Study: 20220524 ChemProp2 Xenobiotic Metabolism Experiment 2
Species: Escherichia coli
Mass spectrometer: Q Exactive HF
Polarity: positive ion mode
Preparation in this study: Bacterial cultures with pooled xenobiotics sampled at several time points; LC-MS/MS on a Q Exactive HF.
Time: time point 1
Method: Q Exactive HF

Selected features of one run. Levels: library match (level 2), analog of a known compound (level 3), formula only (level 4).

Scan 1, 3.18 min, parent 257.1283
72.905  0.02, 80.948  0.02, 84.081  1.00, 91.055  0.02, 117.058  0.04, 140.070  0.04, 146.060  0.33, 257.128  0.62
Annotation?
Composition C15H17N2O2+; not identified further. Confidence 0.99.
Peak assignments: 84.081 C5H10N+; 146.060 C9H8NO+; 257.128 precursor

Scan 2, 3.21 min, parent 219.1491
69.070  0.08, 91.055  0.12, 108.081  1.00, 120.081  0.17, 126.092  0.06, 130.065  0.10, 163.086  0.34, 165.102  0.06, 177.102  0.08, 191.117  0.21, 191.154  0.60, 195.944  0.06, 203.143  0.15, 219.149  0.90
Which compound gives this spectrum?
Composition C13H19N2O+; not identified further. Confidence 0.99.
Peak assignments: 69.070 C5H9+; 91.055 C7H7+; 108.081 C7H10N+; 120.081 C8H10N+ (loss of C5H9NO); 126.092 C7H12NO+ (loss of C6H7N); 130.065 C9H8N+ (loss of C4H11NO); 163.086 C9H11N2O+ (loss of C4H8); 165.102 C9H13N2O+ (loss of C4H6); 177.102 C10H13N2O+ (loss of C3H6); 191.117 C11H15N2O+ (loss of C2H4); 191.154 C12H19N2+ (loss of CO); 219.149 precursor

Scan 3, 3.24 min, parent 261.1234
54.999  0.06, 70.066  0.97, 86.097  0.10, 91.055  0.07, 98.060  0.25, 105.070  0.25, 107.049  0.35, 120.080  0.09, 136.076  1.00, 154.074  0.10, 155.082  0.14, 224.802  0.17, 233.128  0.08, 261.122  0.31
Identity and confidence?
Level 2: cyclo(tyrosyl-prolyl) | C14H16N2O3 | [M+H]+ | O=C1C(Cc2ccc(O)cc2)N=C(O)C2CCCN12.
Peak assignments: 70.066 C4H8N+ pyrrolinium (proline/pyrrolidine immonium); 98.060 C5H8NO+; 107.049 C7H7O+ hydroxybenzyl; 136.076 C8H10NO+ tyrosine immonium; 154.074 C7H10N2O2+•; 155.082 C7H11N2O2+ (*C1N=C(O)C2CCCN2C1=O); 233.128 C13H17N2O2+ (loss of CO); 261.122 precursor

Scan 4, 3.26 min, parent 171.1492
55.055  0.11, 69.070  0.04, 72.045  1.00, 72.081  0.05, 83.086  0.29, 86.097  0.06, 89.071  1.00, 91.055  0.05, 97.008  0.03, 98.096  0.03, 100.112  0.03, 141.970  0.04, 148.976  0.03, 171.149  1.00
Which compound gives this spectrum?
C9H19N2O+; most likely C9H18N2O as [M+H]+. No structure assigned. Confidence 0.94.
Peak assignments: 55.055 C4H7+; 72.045 C3H6NO+ (loss of C6H13N); 72.081 C4H10N+ (loss of C5H9NO); 83.086 C6H11+ (loss of C3H8N2O); 86.097 C5H12N+ (loss of C4H7NO); 89.071 C3H9N2O+ (loss of C6H10); 91.055 C7H7+ (loss of C2H12N2O); 171.149 precursor
Ranked candidates for C9H18N2O [M+H]+: 38% 3-Cyclohexyl-1,1-dimethylurea, CN(C)C(=O)NC1CCCCC1; 62% something else

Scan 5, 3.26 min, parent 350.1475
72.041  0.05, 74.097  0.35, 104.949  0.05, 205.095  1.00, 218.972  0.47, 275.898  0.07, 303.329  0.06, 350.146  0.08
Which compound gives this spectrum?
No annotation.

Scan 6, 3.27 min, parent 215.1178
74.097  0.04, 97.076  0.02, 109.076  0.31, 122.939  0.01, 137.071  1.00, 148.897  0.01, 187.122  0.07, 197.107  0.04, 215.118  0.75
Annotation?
C13H15N2O+; most likely C13H14N2O as [M+H]+. No structure assigned. Confidence 0.94.
Peak assignments: 109.076 C6H9N2+; 137.071 C7H9N2O+ (loss of C6H6); 187.122 C12H15N2+ (loss of CO); 197.107 C13H13N2+ (loss of H2O); 215.118 precursor
Ranked candidates for C13H14N2O [M+H]+: 36% Butrepyrazinone, Cc1nc(Cc2ccccc2)c(=O)[nH]c1C; 4% 6-benzyl-3,5-dimethyl-1H-pyrazin-2-one, Cc1nc(C)c(=O)[nH]c1Cc1ccccc1; 60% something else

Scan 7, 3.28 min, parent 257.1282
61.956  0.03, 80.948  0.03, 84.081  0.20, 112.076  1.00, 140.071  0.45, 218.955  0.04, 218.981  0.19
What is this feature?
Composition C15H17N2O2+; not identified further. Confidence 1.00.
Peak assignments: 84.081 C5H10N+; 112.076 C6H10NO+; 140.071 C7H10NO2+

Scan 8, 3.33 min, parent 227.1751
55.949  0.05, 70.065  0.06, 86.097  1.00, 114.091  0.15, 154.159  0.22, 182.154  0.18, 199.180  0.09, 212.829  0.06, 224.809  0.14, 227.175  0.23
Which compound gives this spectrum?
C12H23N2O2+; most likely C12H22N2O2 as [M+H]+. No structure assigned. Class: Carboxylic acids and derivatives. Confidence 0.96.
Peak assignments: 70.065 C4H8N+; 86.097 C5H12N+; 114.091 C6H12NO+; 154.159 C10H20N+ (loss of C2H3NO2); 182.154 C11H20NO+ (loss of CH3NO); 199.180 C11H23N2O+ (loss of CO); 227.175 precursor
Ranked candidates for C12H22N2O2 [M+H]+: 51% Cyclo(L-leucyl-leucyl), CC(C)CC1NC(=O)C(CC(C)C)NC1=O; 4% Cyclo-(Leu-Ile), CCC(C)C1N=C(O)C(CC(C)C)N=C1O; 45% something else

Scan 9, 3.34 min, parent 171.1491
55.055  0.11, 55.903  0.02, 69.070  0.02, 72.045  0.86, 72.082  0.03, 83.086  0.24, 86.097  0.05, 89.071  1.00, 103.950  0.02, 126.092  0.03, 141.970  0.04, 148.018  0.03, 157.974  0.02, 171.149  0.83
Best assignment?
C9H19N2O+; most likely C9H18N2O as [M+H]+. No structure assigned. Confidence 0.94.
Peak assignments: 55.055 C4H7+; 72.045 C3H6NO+ (loss of C6H13N); 83.086 C6H11+ (loss of C3H8N2O); 86.097 C5H12N+ (loss of C4H7NO); 89.071 C3H9N2O+ (loss of C6H10); 171.149 precursor
Ranked candidates for C9H18N2O [M+H]+: 38% 3-Cyclohexyl-1,1-dimethylurea, CN(C)C(=O)NC1CCCCC1; 62% something else

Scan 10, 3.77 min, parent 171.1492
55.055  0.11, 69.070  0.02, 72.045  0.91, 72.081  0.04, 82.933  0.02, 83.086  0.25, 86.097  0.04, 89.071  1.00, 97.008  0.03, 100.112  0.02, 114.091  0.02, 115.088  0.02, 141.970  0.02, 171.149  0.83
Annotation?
C9H19N2O+; most likely C9H18N2O as [M+H]+. No structure assigned. Confidence 0.94.
Peak assignments: 55.055 C4H7+; 72.045 C3H6NO+ (loss of C6H13N); 83.086 C6H11+ (loss of C3H8N2O); 89.071 C3H9N2O+ (loss of C6H10); 171.149 precursor
Ranked candidates for C9H18N2O [M+H]+: 38% 3-Cyclohexyl-1,1-dimethylurea, CN(C)C(=O)NC1CCCCC1; 62% something else

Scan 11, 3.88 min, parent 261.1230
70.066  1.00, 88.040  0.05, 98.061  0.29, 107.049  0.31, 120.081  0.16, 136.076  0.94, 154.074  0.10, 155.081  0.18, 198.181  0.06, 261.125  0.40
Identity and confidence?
cyclo(tyrosyl-prolyl), C14H16N2O3, [M+H]+, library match (level 2). SMILES O=C1C(Cc2ccc(O)cc2)N=C(O)C2CCCN12.
Peak assignments: 70.066 C4H8N+ pyrrolinium (proline/pyrrolidine immonium); 98.061 C5H8NO+; 107.049 C7H7O+ hydroxybenzyl; 136.076 C8H10NO+ tyrosine immonium; 155.081 C7H11N2O2+ (*C1N=C(O)C2CCCN2C1=O); 261.125 precursor

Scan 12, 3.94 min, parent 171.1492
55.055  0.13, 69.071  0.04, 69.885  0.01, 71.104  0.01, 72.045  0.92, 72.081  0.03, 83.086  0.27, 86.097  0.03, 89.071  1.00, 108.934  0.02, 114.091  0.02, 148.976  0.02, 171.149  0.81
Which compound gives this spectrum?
C9H19N2O+; most likely C9H18N2O as [M+H]+. No structure assigned. Confidence 0.90.
Peak assignments: 55.055 C4H7+; 72.045 C3H6NO+ (loss of C6H13N); 83.086 C6H11+ (loss of C3H8N2O); 89.071 C3H9N2O+ (loss of C6H10); 171.149 precursor
Ranked candidates for C9H18N2O [M+H]+: 28% 3-Cyclohexyl-1,1-dimethylurea, CN(C)C(=O)NC1CCCCC1; 72% something else
